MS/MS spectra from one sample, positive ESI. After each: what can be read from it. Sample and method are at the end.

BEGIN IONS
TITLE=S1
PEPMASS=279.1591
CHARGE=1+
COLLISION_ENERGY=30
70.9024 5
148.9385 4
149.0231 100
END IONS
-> The ion is C16H23O4+. Likely class: Benzene and substituted derivatives. Eluted at 1050 s.
Annotated peaks: 149.0231 C8H5O3+
Chance of each structure for C16H22O4 [M+H]+: 0.26 Diisobutyl phthalate, CC(C)COC(=O)c1ccccc1C(=O)OCC(C)C; 0.06 Dibutyl phthalate, CCCCOC(=O)c1ccccc1C(=O)OCCCC; 0.05 Octyl hydrogen phthalate, CCCCCCCCOC(=O)c1ccccc1C(=O)O; 0.63 something else

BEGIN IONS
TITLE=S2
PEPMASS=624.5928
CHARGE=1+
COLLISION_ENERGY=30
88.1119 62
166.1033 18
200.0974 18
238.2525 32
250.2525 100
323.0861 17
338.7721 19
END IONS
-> The ion is C39H78NO4+. Eluted at 1051 s.
Annotated peaks: 88.1119 C5H14N+; 238.2525 C16H32N+; 250.2525 C17H32N+

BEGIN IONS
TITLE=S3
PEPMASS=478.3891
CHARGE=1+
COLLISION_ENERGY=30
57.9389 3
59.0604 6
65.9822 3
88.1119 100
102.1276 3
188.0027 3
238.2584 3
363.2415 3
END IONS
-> The ion is C29H52NO4+. Eluted at 1055 s.
Annotated peaks: 88.1119 C5H14N+

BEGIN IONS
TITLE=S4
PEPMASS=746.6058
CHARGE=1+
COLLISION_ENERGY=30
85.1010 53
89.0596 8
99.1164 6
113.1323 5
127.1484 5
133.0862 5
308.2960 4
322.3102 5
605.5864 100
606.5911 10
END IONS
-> The ion is C42H85NO7P+. Likely class: Glycerophospholipids. Eluted at 1052 s.
Annotated peaks: 85.1010 C6H13+; 99.1164 C7H15+; 113.1323 C8H17+; 127.1484 C9H19+; 322.3102 C21H40NO+; 605.5864 C40H77O3+

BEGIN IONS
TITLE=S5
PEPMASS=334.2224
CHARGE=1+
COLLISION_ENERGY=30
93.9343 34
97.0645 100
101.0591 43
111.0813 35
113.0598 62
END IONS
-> The ion is C16H32NO6+. Eluted at 1054 s.
Annotated peaks: 97.0645 C6H9O+; 101.0591 C5H9O2+; 113.0598 C6H9O2+
Chance of each structure for C16H28O6 [M+NH4]+: 0.18 CCCCOC1C(C2COC(C)(C)O2)OC2OC(C)(C)OC21; 0.82 something else

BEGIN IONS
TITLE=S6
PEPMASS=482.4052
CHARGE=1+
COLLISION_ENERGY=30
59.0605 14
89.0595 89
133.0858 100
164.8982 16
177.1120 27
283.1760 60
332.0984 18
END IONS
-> C25H56NO7+; most likely C25H52O7 as [M+NH4]+. No structure assigned. Likely class: Organooxygen compounds. Eluted at 1049 s.
Chance of each structure for C25H52O7 [M+NH4]+: 0.28 CCCCCCCCCCCCCOCCOCCOCCOCCOCCOCCO; 0.06 CCCCCCCCCCCC(C)OCCOCCOCCOCCOCCOCCO (in silico); 0.66 something else

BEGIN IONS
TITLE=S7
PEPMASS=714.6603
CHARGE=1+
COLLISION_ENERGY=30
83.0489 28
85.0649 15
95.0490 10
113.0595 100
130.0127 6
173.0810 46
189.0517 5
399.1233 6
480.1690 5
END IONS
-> Level 4: C43H84O6 | [M+NH4]+. Eluted at 1052 s.
Annotated peaks: 83.0489 C5H7O+; 85.0649 C5H9O+; 95.0490 C6H7O+; 113.0595 C6H9O2+; 173.0810 C8H13O4+

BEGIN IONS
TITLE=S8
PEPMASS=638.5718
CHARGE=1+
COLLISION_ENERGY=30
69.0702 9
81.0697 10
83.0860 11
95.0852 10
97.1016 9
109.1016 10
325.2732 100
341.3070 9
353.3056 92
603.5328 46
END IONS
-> Head-group and chain ions give diacylglycerol: DG 17:1_19:1, C39H72O5, [M+NH4]+. Eluted at 1048 s.
Annotated peaks: 69.0702 C5H9+; 81.0697 C6H9+; 83.0860 C6H11+; 95.0852 C7H11+; 97.1016 C7H13+; 109.1016 C8H13+; 325.2732 C20H37O3+; 603.5328 C39H71O4+ loss of H2O + NH3

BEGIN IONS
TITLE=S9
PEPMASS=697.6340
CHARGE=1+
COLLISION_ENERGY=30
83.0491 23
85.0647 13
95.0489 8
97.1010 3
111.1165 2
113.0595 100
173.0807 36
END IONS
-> Formula only (level 4): C43H84O6, [M+H]+. Eluted at 1047 s.
Annotated peaks: 83.0491 C5H7O+; 85.0647 C5H9O+; 95.0489 C6H7O+; 113.0595 C6H9O2+; 173.0807 C8H13O4+

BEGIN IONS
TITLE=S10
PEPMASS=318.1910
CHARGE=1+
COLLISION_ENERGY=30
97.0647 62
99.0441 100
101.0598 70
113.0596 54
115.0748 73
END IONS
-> Best ion formula, uncertain: C15H28NO6+. Eluted at 1052 s.
Annotated peaks: 97.0647 C6H9O+; 99.0441 C5H7O2+; 101.0598 C5H9O2+; 113.0596 C6H9O2+; 115.0748 C6H11O2+

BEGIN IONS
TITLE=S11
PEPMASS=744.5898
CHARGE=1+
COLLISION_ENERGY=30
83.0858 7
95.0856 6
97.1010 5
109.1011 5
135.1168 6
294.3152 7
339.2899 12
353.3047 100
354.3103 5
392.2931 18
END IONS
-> The ion is C42H83NO7P+. Likely class: Glycerophospholipids. Eluted at 1050 s.
Annotated peaks: 83.0858 C6H11+; 95.0856 C7H11+; 97.1010 C7H13+; 109.1011 C8H13+; 135.1168 C10H15+; 294.3152 C20H40N+; 353.3047 C22H41O3+; 392.2931 C27H38NO+

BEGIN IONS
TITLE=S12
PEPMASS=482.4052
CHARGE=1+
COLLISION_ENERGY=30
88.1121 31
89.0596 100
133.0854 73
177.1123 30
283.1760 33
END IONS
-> The ion is C25H56NO7+. Likely class: Organooxygen compounds. Eluted at 1055 s.

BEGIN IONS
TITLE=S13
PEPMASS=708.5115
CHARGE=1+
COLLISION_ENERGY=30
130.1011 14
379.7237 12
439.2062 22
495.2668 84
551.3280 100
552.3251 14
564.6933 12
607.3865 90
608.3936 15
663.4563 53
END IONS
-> Not annotated. Eluted at 1048 s.

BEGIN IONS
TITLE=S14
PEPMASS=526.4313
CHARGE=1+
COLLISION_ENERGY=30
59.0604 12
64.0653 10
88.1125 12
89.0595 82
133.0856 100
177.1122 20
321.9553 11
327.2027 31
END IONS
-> C27H60NO8+; most likely C27H56O8 as [M+NH4]+. No structure assigned. Likely class: Organooxygen compounds. Eluted at 1048 s.
Chance of each structure for C27H56O8 [M+NH4]+: 0.19 CCCCCCCCCCCCCOCCOCCOCCOCCOCCOCCOCCO; 0.10 CCCCCCCCCCCC(C)OCCOCCOCCOCCOCCOCCOCCO (in silico); 0.71 something else

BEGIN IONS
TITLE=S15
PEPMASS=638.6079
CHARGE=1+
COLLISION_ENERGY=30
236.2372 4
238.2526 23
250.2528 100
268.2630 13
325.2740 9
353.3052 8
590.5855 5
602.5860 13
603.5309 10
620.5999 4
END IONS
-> The ion is C40H80NO4+. Eluted at 1053 s.
Annotated peaks: 236.2372 C16H30N+; 238.2526 C16H32N+; 250.2528 C17H32N+; 268.2630 C17H34NO+; 325.2740 C20H37O3+; 353.3052 C22H41O3+; 590.5855 C39H76NO2+ loss of CH4O2; 602.5860 C40H76NO2+ loss of 2 H2O

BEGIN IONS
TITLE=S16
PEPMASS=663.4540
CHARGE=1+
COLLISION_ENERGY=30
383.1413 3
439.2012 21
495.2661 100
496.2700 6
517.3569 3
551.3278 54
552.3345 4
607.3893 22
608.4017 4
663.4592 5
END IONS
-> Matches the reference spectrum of Tris(2,4-di-tert-butylphenyl)phosphate. Formula C42H63O4P, ion [M+H]+, structure CC(C)(C)c1ccc(OP(=O)(Oc2ccc(C(C)(C)C)cc2C(C)(C)C)Oc2ccc(C(C)(C)C)cc2C(C)(C)C)c(C(C)(C)C)c1. Class: Organic acids and derivatives > Organic phosphoric acids and derivatives. May be an in-source fragment of S13. Eluted at 1050 s.
Annotated peaks: 495.2661 C30H40O4P+; 551.3278 C34H48O4P+; 607.3893 C38H56O4P+ loss of C4H8; 663.4592 C42H64O4P+ precursor

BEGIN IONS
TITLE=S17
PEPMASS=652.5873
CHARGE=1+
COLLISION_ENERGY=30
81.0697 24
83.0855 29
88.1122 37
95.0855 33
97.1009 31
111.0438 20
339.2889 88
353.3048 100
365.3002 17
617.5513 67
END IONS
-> The ion is C40H78NO5+. Likely class: Glycerolipids. Eluted at 1053 s.
Annotated peaks: 81.0697 C6H9+; 83.0855 C6H11+; 95.0855 C7H11+; 97.1009 C7H13+; 111.0438 C6H7O2+; 339.2889 C21H39O3+; 353.3048 C22H41O3+

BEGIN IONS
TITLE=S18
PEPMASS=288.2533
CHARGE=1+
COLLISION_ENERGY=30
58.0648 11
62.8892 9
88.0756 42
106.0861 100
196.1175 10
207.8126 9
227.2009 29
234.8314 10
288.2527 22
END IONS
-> [M+H]+ of C16H33NO3: Lauryl diethanolamide, CCCCCCCCCCCC(=O)N(CCO)CCO, or an isomer much like it. Likely class: Fatty Acyls. Eluted at 1048 s.
Annotated peaks: 58.0648 C3H8N+; 88.0756 C4H10NO+; 106.0861 C4H12NO2+; 227.2009 C14H27O2+ loss of C2H7NO; 288.2527 C16H34NO3+ precursor
Chance of each structure for C16H33NO3 [M+H]+: 0.16 Lauryl diethanolamide, CCCCCCCCCCCC(=O)N(CCO)CCO; 0.84 something else

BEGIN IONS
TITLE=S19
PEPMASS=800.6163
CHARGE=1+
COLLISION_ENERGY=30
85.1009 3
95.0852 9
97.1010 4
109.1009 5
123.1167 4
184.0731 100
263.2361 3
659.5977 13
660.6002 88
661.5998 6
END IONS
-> The ion is C45H87NO8P+. Likely class: Glycerophospholipids. Eluted at 1049 s.
Annotated peaks: 95.0852 C7H11+; 109.1009 C8H13+; 184.0731 C5H15NO4P+; 659.5977 C43H79O4+

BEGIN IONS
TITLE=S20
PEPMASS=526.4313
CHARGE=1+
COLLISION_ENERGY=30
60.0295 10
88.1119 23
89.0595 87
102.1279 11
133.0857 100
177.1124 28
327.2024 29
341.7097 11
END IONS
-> The ion is C27H60NO8+. Likely class: Organooxygen compounds. Eluted at 1054 s.

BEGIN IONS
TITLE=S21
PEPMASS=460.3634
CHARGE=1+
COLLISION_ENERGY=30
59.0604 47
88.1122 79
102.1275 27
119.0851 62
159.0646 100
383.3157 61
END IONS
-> The ion is C25H50NO6+. Eluted at 1049 s.
Annotated peaks: 119.0851 C9H11+; 159.0646 C7H11O4+; 383.3157 C23H43O4+ loss of C2H7NO2

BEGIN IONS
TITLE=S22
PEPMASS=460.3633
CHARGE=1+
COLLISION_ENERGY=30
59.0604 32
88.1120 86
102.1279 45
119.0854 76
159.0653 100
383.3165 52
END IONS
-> The ion is C25H50NO6+. Eluted at 1055 s.
Annotated peaks: 119.0854 C9H11+; 159.0653 C7H11O4+

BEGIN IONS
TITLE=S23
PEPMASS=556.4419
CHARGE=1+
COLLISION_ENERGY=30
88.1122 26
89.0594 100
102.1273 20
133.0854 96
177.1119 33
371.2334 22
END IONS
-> The ion is C28H62NO9+. Likely class: Organooxygen compounds. Eluted at 1053 s.
Annotated peaks: 89.0594 C4H9O2+; 133.0854 C6H13O3+; 177.1119 C8H17O4+

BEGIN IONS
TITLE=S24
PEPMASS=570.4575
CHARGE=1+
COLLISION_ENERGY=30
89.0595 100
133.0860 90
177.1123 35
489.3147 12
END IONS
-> C29H64NO9+; most likely C29H60O9 as [M+NH4]+. No structure assigned. Likely class: Organooxygen compounds. Eluted at 1048 s.
Annotated peaks: 89.0595 C4H9O2+; 133.0860 C6H13O3+; 177.1123 C8H17O4+
Chance of each structure for C29H60O9 [M+NH4]+: 0.26 CCCCCCCCCCCC(C)OCCOCCOCCOCCOCCOCCOCCOCCO; 0.14 CCCCCCCCCCCCCOCCOCCOCCOCCOCCOCCOCCOCCO; 0.04 CCCCCCCCCCC(CC)OCCOCCOCCOCCOCCOCCOCCOCCO (in silico); 0.03 CCCCCCC(CCCCCC)OCCOCCOCCOCCOCCOCCOCCOCCO (in silico); 0.53 something else

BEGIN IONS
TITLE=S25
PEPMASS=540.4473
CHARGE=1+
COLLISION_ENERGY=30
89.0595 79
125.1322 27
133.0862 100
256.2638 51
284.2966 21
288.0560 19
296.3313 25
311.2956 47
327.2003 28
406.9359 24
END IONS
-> The ion is C28H62NO8+. Likely class: Organooxygen compounds. Eluted at 1050 s.
Annotated peaks: 125.1322 C9H17+; 256.2638 C16H34NO+; 296.3313 C20H42N+; 327.2003 C14H31O8+

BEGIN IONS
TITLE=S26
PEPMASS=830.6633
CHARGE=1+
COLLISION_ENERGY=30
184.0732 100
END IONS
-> Lipid PC 39:1 (C47H92NO8P, [M+H]+); chains and positions are not fixed. Eluted at 1053 s.
Annotated peaks: 184.0732 C5H15NO4P+

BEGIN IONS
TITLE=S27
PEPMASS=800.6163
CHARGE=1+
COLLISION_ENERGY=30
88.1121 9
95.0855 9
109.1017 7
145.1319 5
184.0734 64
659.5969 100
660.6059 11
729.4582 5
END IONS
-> The ion is C45H87NO8P+. Likely class: Glycerophospholipids. Eluted at 1055 s.
Annotated peaks: 88.1121 C5H14N+; 95.0855 C7H11+; 109.1017 C8H13+; 184.0734 C5H15NO4P+; 659.5969 C43H79O4+; 660.6059 C39H83NO4P+

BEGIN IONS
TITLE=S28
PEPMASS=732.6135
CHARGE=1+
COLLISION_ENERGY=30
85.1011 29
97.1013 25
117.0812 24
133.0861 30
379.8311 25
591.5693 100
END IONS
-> Best formula C45H78O6 as [M+NH4]+; not identified further. Eluted at 1049 s.
Annotated peaks: 85.1011 C6H13+; 97.1013 C7H13+; 591.5693 C39H75O3+

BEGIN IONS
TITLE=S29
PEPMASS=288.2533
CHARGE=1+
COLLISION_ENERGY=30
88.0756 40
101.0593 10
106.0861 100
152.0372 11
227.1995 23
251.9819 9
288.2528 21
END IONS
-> [M+H]+ of C16H33NO3: Lauryl diethanolamide, CCCCCCCCCCCC(=O)N(CCO)CCO, or an isomer much like it. Likely class: Fatty Acyls. Eluted at 1054 s.
Annotated peaks: 88.0756 C4H10NO+; 101.0593 C5H9O2+; 106.0861 C4H12NO2+; 227.1995 C14H27O2+ loss of C2H7NO; 288.2528 C16H34NO3+ precursor
Chance of each structure for C16H33NO3 [M+H]+: 0.16 Lauryl diethanolamide, CCCCCCCCCCCC(=O)N(CCO)CCO; 0.84 something else

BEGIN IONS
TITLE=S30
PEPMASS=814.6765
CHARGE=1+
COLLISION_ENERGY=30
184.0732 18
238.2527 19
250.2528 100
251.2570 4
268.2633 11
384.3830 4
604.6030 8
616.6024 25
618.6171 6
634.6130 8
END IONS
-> Lipid HexCer 41:1;O3 (C47H91NO9, [M+H]+); chains and positions are not fixed. Eluted at 1049 s.
Annotated peaks: 184.0732 C9H12O4+•; 238.2527 C16H32N+; 250.2528 C17H32N+; 268.2633 C17H34NO+; 604.6030 C40H78NO2+; 616.6024 C41H78NO2+; 618.6171 C41H80NO2+; 634.6130 C41H80NO3+

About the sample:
Source: Caenorhabditis elegans
MS platform: Thermo Orbitrap ID-X Tribrid
Sample metadata: method: positive mode lipidomics, C18; material: whole worms (day 1 adults); medium: NGM plates with OP50, 51 mM NaCl; genotype: wild type; time: day 1 adult; sample source: C.Elegans tissue
Project: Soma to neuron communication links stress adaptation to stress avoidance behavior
